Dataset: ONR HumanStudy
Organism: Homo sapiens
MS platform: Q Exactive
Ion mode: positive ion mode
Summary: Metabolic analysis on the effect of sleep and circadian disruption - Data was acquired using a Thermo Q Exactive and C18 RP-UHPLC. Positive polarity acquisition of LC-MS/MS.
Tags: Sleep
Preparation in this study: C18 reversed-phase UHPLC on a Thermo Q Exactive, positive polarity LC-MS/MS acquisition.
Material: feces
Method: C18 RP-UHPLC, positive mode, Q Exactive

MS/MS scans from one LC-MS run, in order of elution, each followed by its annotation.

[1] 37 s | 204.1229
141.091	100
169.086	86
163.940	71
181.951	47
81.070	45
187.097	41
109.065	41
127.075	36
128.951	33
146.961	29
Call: Likely formula C9H14O4 ([M+NH4]+, ion C9H18NO4+). (p = 0.96).
Fragment ions: 187.097 C9H15O4+ (loss of NH3) | 169.086 C9H13O3+ (loss of H2O + NH3) | 141.091 C8H13O2+ (loss of CH5NO2) | 127.075 C7H11O2+ (loss of C2H7NO2) | 109.065 C7H9O+ (loss of C2H9NO3) | 81.070 C6H9+ (loss of C3H9NO4)
Candidates for C9H14O4 [M+NH4]+, with the chance of each: 1,1-Cyclopentanediacetic acid, O=C(O)CC1(CC(=O)O)CCCC1 (0.25) | 3-(2,2-dimethyl-5-oxooxolan-3-yl)propanoic acid, CC1(C)OC(=O)CC1CCC(=O)O (0.04) | other (0.71)

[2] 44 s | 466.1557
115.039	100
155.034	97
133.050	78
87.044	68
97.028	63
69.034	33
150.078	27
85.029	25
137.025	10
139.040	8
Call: Likely formula C18H24O13 ([M+NH4]+, ion C18H28NO13+). (p = 0.99).
Fragment ions: 155.034 C7H7O4+ | 139.040 C7H7O3+ | 137.025 C7H5O3+ | 133.050 C5H9O4+ | 115.039 C5H7O3+ | 97.028 C5H5O2+ | 87.044 C4H7O2+ | 85.029 C4H5O2+ | 69.034 C4H5O+
Candidates for C18H24O13 [M+NH4]+, with the chance of each: O=C(OC1OC(COC2OCC(O)(CO)C2O)C(O)C(O)C1O)c1ccc(O)c(O)c1 (0.13) | O=C(O)c1ccc(O)c(OC2OC(COC3OCC(O)(CO)C3O)C(O)C(O)C2O)c1 (in silico) (0.04) | O=C(O)c1ccc(OC2OC(COC3OCC(O)(CO)C3O)C(O)C(O)C2O)c(O)c1 (in silico) (0.04) | other (0.79)

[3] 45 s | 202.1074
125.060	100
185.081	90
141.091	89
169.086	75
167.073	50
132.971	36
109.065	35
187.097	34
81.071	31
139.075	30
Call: Composition C9H16NO4+; not identified further. (p = 0.98).
Fragment ions: 185.081 C9H13O4+ (loss of NH3) | 141.091 C8H13O2+ (loss of CH3NO2) | 139.075 C8H11O2+ (loss of CH5NO2) | 125.060 C7H9O2+ (loss of C2H7NO2) | 109.065 C7H9O+ (loss of C2H7NO3) | 81.071 C6H9+ (loss of C3H7NO4)

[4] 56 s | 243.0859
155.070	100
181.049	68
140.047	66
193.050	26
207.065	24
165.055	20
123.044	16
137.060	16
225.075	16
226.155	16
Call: Likely formula C11H14O6 ([M+H]+, ion C11H15O6+). Likely class: Organooxygen compounds. (p = 0.96).
Fragment ions: 225.075 C11H13O5+ (loss of H2O) | 207.065 C11H11O4+ (loss of 2 H2O) | 193.050 C10H9O4+ (loss of CH6O2) | 181.049 C9H9O4+ (loss of C2H6O2) | 165.055 C9H9O3+ (loss of C2H6O3) | 155.070 C8H11O3+ (loss of C3H4O3) | 137.060 C8H9O2+ (loss of C3H6O4) | 123.044 C7H7O2+ (loss of C4H8O4)
Candidates for C11H14O6 [M+H]+, with the chance of each: 2,3-dihydroxy-1-(4-hydroxy-3,5-dimethoxyphenyl)propan-1-one, COc1cc(C(=O)C(O)CO)cc(OC)c1O (0.48) | methyl 2-hydroxy-2-(4-hydroxy-3,5-dimethoxyphenyl)acetate, COC(=O)C(O)c1cc(OC)c(O)c(OC)c1 (0.04) | other (0.48)

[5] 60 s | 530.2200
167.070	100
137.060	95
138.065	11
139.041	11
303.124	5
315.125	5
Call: Likely formula C24H32O12 ([M+NH4]+, ion C24H36NO12+). (p = 0.99).
Fragment ions: 303.124 C17H19O5+ | 167.070 C9H11O3+ | 137.060 C8H9O2+

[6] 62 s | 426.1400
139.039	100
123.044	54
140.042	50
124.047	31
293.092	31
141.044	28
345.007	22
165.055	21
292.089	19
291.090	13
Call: No confident match or formula.

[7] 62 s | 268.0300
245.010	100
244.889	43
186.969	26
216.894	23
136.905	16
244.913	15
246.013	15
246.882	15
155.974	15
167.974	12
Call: No confident match or formula.

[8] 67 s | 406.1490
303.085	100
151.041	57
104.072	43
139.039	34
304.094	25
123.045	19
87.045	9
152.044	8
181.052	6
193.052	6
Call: Likely formula C20H23NO8 ([M+H]+, ion C20H24NO8+). Likely class: Flavonoids. (p = 0.94).
Fragment ions: 303.085 C16H15O6+ (loss of C4H9NO2) | 139.039 C7H7O3+ | 123.045 C7H7O2+ | 104.072 C4H10NO2+ | 87.045 C4H7O2+
Candidates for C20H23NO8 [M+H]+, with the chance of each: O=C(O)CCCNCc1c(O)cc(O)c2c1OC(c1ccc(O)c(O)c1)C(O)C2 (in silico) (0.20) | other (0.80)

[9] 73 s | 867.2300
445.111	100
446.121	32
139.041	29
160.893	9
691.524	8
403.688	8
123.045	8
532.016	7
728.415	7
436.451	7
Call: Composition C40H44NaO20+; not identified further. Likely class: Flavonoids. (p = 0.92).
Fragment ions: 123.045 C7H7O2+

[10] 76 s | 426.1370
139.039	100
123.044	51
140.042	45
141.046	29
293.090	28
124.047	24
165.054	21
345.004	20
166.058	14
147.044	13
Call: Unassigned.

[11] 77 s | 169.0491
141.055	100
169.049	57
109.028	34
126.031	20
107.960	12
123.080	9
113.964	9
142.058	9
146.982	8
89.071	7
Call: Likely formula C8H8O4 ([M+H]+, ion C8H9O4+). (p = 0.93).
Fragment ions: 169.049 C8H9O4+ precursor | 141.055 C7H9O3+ (loss of CO) | 109.028 C6H5O2+ (loss of C2H4O2)
Candidates for C8H8O4 [M+H]+, with the chance of each: 2,6-Dimethoxyquinone, COC1=CC(=O)C=C(OC)C1=O (0.15) | 3-hydroxy-4-methoxy-6-oxocyclohexa-2,4-diene-1-carbaldehyde, COC1=CC(=O)C(C=O)C=C1O (0.11) | (4-methoxy-6-oxocyclohexa-1,3-dien-1-yl) formate, COC1=CC=C(OC=O)C(=O)C1 (0.08) | other (0.66)

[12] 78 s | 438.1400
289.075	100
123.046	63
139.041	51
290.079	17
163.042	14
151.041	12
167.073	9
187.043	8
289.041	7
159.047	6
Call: Composition C20H24NO10+; not identified further. Likely class: Flavonoids. (p = 1.00)

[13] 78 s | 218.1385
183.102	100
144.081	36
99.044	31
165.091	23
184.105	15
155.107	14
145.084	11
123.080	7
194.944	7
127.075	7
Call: Likely formula C10H16O4 ([M+NH4]+, ion C10H20NO4+). (p = 0.96).
Fragment ions: 183.102 C10H15O3+ (loss of H2O + NH3) | 165.091 C10H13O2+ (loss of 2 H2O + NH3) | 155.107 C9H15O2+ (loss of CH5NO2) | 127.075 C7H11O2+ (loss of C3H9NO2) | 99.044 C5H7O2+ (loss of C5H13NO2)
Candidates for C10H16O4 [M+NH4]+, with the chance of each: 6,9-dioxo-decanoic acid, CC(=O)CCC(=O)CCCCC(=O)O (0.44) | other (0.56)

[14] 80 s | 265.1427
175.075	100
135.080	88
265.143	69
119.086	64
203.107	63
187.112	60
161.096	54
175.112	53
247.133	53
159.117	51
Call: Composition C15H21O4+; not identified further. (p = 1.00).
Fragment ions: 265.143 C15H21O4+ precursor | 247.133 C15H19O3+ (loss of H2O) | 203.107 C13H15O2+ (loss of C2H6O2) | 187.112 C13H15O+ (loss of C2H6O3) | 175.112 C12H15O+ (loss of C3H6O3) | 175.075 C11H11O2+ (loss of C4H10O2) | 161.096 C11H13O+ (loss of C4H8O3) | 159.117 C12H15+ (loss of C3H6O4) | 135.080 C9H11O+ (loss of C6H10O3) | 119.086 C9H11+ (loss of C6H10O4)

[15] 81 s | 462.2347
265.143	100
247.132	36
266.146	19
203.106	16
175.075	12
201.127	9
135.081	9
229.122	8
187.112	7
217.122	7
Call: Likely formula C21H32O10 ([M+NH4]+, ion C21H36NO10+). Likely class: Prenol lipids. (p = 0.99).
Fragment ions: 265.143 C15H21O4+ (loss of C6H15NO6) | 247.132 C15H19O3+ | 229.122 C15H17O2+ | 217.122 C14H17O2+ | 203.106 C13H15O2+ | 201.127 C14H17O+ | 187.112 C13H15O+ | 175.075 C11H11O2+ | 135.081 C9H11O+
Candidates for C21H32O10 [M+NH4]+, with the chance of each: dihydrophaseic acid 4-O-glucoside, CC(C=CC1(O)C2(C)COC1(C)CC(OC1OC(CO)C(O)C(O)C1O)C2)=CC(=O)O (0.28) | CC1C2(OC3OC(CO)C(O)C(O)C3O)CC34CC(=O)OC3(CC(O)C4C)C1(C)CO2 (0.05) | other (0.67)

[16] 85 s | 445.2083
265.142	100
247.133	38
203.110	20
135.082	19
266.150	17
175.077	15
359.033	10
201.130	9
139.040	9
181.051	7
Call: Likely formula C21H32O10 ([M+H]+, ion C21H33O10+). Likely class: Prenol lipids. (p = 0.95).
Fragment ions: 265.142 C15H21O4+ (loss of C6H12O6) | 247.133 C15H19O3+ (loss of C6H14O7) | 181.051 C9H9O4+ | 139.040 C7H7O3+
Candidates for C21H32O10 [M+H]+, with the chance of each: dihydrophaseic acid 4-O-glucoside, CC(C=CC1(O)C2(C)COC1(C)CC(OC1OC(CO)C(O)C(O)C1O)C2)=CC(=O)O (0.45) | CC1C2(OC3OC(CO)C(O)C(O)C3O)CC34CC(=O)OC3(CC(O)C4C)C1(C)CO2 (0.05) | other (0.50)

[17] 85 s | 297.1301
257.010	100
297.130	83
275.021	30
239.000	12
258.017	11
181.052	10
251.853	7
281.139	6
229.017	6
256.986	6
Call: No annotation.

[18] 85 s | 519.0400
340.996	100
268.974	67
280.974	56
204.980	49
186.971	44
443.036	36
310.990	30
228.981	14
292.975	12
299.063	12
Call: No confident match or formula.

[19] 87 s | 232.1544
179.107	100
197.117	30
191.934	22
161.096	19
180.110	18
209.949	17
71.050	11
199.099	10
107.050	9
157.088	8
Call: Likely formula C11H18O4 ([M+NH4]+, ion C11H22NO4+). (p = 0.94).
Fragment ions: 197.117 C11H17O3+ (loss of H2O + NH3) | 179.107 C11H15O2+ (loss of 2 H2O + NH3) | 161.096 C11H13O+ (loss of H9NO3) | 107.050 C7H7O+ (loss of C4H15NO3) | 71.050 C4H7O+ (loss of C7H15NO3)

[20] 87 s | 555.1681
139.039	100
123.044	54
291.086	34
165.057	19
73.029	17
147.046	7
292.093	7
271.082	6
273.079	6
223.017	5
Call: Likely formula C25H30O14 ([M+H]+, ion C25H31O14+). Likely class: Flavonoids. (p = 0.97).
Fragment ions: 291.086 C15H15O6+ | 273.079 C8H17O10+ | 271.082 C12H15O7+ | 139.039 C7H7O3+ | 123.044 C7H7O2+ | 73.029 C3H5O2+

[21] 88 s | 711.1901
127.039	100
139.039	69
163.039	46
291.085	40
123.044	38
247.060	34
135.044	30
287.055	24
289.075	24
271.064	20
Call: Likely formula C35H34O16 ([M+H]+, ion C35H35O16+). Likely class: Flavonoids. (p = 0.96).
Fragment ions: 291.085 C15H15O6+ | 289.075 C8H17O11+ | 287.055 C15H11O6+ | 271.064 C8H15O10+ | 247.060 C13H11O5+ | 163.039 C9H7O3+ | 139.039 C7H7O3+ | 135.044 C8H7O2+ | 127.039 C6H7O3+ | 123.044 C7H7O2+
Candidates for C35H34O16 [M+H]+, with the chance of each: Oc1cc(O)c2c(c1)OC(c1ccc(O)c(O)c1)C(OC1OCC(O)C(O)C1O)C2c1c(O)cc(O)c2c1OC(c1ccc(O)c(O)c1)C(O)C2 (in silico) (0.16) | Oc1cc(O)c2c(c1)OC(c1ccc(O)c(O)c1)C(O)C2c1c(OC2OCC(O)C(O)C2O)cc(O)c2c1OC(c1ccc(O)c(O)c1)C(O)C2 (0.06) | other (0.78)

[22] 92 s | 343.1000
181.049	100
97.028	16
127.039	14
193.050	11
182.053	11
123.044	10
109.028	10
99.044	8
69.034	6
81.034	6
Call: Composition C15H19O9+; not identified further. (p = 1.00).
Fragment ions: 193.050 C10H9O4+ (loss of C5H10O5) | 181.049 C9H9O4+ (loss of C6H10O5) | 127.039 C6H7O3+ | 123.044 C7H7O2+ | 109.028 C6H5O2+ | 99.044 C5H7O2+ | 97.028 C5H5O2+ | 81.034 C5H5O+ | 69.034 C4H5O+

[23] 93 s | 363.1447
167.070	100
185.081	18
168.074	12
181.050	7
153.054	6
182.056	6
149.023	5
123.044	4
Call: Likely formula C19H22O7 ([M+H]+, ion C19H23O7+). (p = 0.94).
Fragment ions: 185.081 C9H13O4+ (loss of C10H10O3) | 181.050 C9H9O4+ (loss of C10H14O3) | 167.070 C9H11O3+ (loss of C10H12O4) | 153.054 C8H9O3+ | 149.023 C8H5O3+ | 123.044 C7H7O2+

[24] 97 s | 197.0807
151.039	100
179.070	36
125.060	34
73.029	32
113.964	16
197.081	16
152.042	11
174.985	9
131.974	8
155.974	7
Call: Likely formula C10H12O4 ([M+H]+, ion C10H13O4+). Likely class: Organooxygen compounds. (p = 0.97).
Fragment ions: 197.081 C10H13O4+ precursor | 179.070 C10H11O3+ (loss of H2O) | 151.039 C8H7O3+ (loss of C2H6O) | 125.060 C7H9O2+ (loss of C3H4O2) | 73.029 C3H5O2+ (loss of C7H8O2)
Candidates for C10H12O4 [M+H]+, with the chance of each: beta-Hydroxypropiovanillone, COc1cc(C(=O)CCO)ccc1O (0.12) | other (0.88)

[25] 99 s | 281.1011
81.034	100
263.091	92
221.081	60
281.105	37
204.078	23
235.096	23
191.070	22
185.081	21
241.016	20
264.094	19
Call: Composition C14H17O6+; not identified further. (p = 0.99).
Fragment ions: 281.105 C14H17O6+ precursor | 263.091 C14H15O5+ (loss of H2O) | 235.096 C13H15O4+ (loss of CH2O2) | 221.081 C12H13O4+ (loss of C2H4O2) | 191.070 C11H11O3+ (loss of C3H6O3) | 185.081 C9H13O4+ (loss of C5H4O2) | 81.034 C5H5O+

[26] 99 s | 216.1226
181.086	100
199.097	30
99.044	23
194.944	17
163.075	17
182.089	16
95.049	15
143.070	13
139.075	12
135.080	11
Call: Likely formula C10H14O4 ([M+NH4]+, ion C10H18NO4+). (p = 0.97).
Fragment ions: 199.097 C10H15O4+ (loss of NH3) | 181.086 C10H13O3+ (loss of H2O + NH3) | 163.075 C10H11O2+ (loss of 2 H2O + NH3) | 143.070 C7H11O3+ (loss of C3H7NO) | 139.075 C8H11O2+ (loss of C2H7NO2) | 135.080 C9H11O+ (loss of CH7NO3) | 99.044 C5H7O2+ (loss of C5H11NO2) | 95.049 C6H7O+ (loss of C4H11NO3)
Candidates for C10H14O4 [M+NH4]+, with the chance of each: 1-(2-methyl-5-oxooxolan-2-yl)pentane-1,4-dione, CC(=O)CCC(=O)C1(C)CCC(=O)O1 (0.15) | 5-methyl-5-[(5-oxooxolan-2-yl)methyl]oxolan-2-one, CC1(CC2CCC(=O)O2)CCC(=O)O1 (0.03) | other (0.82)

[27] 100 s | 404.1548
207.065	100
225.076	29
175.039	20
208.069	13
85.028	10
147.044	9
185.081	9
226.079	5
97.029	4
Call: Likely formula C17H22O10 ([M+NH4]+, ion C17H26NO10+). Likely class: Organooxygen compounds. (p = 0.97).
Fragment ions: 225.076 C11H13O5+ (loss of C6H13NO5) | 207.065 C11H11O4+ (loss of C6H15NO6) | 185.081 C9H13O4+ | 175.039 C10H7O3+ | 147.044 C9H7O2+ | 97.029 C5H5O2+ | 85.028 C4H5O2+
Candidates for C17H22O10 [M+NH4]+, with the chance of each: Sinapic acid O-glucoside, COc1cc(C=CC(=O)O)cc(OC)c1OC1OC(CO)C(O)C(O)C1O (0.44) | Sinapoylhexoside, COc1cc(C=CC(=O)OC2OC(CO)C(O)C(O)C2O)cc(OC)c1O (0.40) | other (0.16)

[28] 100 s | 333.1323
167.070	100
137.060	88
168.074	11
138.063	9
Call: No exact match. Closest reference: Epiafzelechin Trimethyl Ether, COc1ccc(C2Oc3cc(OC)cc(OC)c3CC2O)cc1 ([M+H]+ 317.1384), shifted by +15.9949 (+O). Likely C18H20O6, observed as [M+H]+. Reads as an extra oxygen (hydroxylated or oxidized form). The scaffold is a hypothesis.
Fragment ions: 167.070 C9H11O3+ (loss of C9H10O3) | 137.060 C8H9O2+ (loss of C10H12O4)

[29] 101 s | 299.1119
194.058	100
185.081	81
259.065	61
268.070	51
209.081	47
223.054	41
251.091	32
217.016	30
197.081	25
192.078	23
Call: Composition C14H19O7+; not identified further. (p = 0.98).
Fragment ions: 251.091 C13H15O5+ (loss of CH4O2) | 209.081 C11H13O4+ (loss of C3H6O3) | 197.081 C10H13O4+ (loss of C4H6O3) | 185.081 C9H13O4+ (loss of C5H6O3)

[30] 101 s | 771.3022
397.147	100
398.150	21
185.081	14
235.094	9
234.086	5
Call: Composition C34H52NaO18+; not identified further. (p = 0.96).
Fragment ions: 235.094 C11H16NaO4+ | 185.081 C9H13O4+
